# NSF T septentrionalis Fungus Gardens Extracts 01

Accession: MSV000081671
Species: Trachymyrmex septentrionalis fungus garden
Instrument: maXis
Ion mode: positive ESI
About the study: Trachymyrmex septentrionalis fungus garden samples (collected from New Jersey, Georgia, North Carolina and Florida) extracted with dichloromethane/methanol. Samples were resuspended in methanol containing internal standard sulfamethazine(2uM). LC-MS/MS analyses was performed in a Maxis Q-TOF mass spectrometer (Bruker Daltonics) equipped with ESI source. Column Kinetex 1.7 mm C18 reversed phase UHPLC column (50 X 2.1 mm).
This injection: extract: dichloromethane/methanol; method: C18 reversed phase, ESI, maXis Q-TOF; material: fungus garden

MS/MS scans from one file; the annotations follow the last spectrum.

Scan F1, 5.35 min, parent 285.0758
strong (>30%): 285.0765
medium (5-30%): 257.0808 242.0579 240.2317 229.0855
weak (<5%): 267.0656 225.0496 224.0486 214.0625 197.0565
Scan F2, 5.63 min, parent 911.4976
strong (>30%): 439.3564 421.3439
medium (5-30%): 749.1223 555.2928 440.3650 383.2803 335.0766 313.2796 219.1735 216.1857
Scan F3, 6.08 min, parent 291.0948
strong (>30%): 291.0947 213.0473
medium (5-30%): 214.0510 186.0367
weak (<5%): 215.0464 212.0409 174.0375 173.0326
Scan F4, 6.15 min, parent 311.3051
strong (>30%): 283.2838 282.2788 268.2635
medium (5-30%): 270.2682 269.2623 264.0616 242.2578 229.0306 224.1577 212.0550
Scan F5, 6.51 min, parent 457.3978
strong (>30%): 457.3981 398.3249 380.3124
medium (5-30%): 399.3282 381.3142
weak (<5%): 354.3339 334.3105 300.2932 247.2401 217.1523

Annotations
F1 (285.0758): Composition C16H13O5+; not identified further.
Peak assignments: 214.0625 = C13H10O3+• | 229.0855 = C14H13O3+ | 242.0579 = C14H10O4+• | 257.0808 = C15H13O4+ | 267.0656 = C16H11O4+ | 285.0765 = precursor
F2 (911.4976): Composition C47H75O17+; not identified further.
Peak assignments: 219.1735 = C15H23O+ | 335.0766 = C16H15O8+ | 383.2803 = C22H39O5+ | 439.3564 = C30H47O2+ | 440.3650 = C30H48O2+• | 555.2928 = C32H43O8+
F3 (291.0948): C18H15N2S+; most likely C18H14N2S as [M+H]+. No structure assigned. Class: Indoles and derivatives.
Peak assignments: 186.0367 = C11H8NS+ | 213.0473 = C12H9N2S+ | 291.0947 = precursor
Ranked candidates for C18H14N2S [M+H]+: 2-benzyl-4-(1H-indol-3-yl)-1,3-thiazole, c1ccc(Cc2nc(-c3c[nH]c4ccccc34)cs2)cc1 (44%) | none of these (56%)
F4 (311.3051): Composition C19H39N2O+; not identified further. Another ion of the same compound would help confirm this.
Peak assignments: 268.2635 = C17H34NO+ | 282.2788 = C18H36NO+
F5 (457.3978): No annotation.
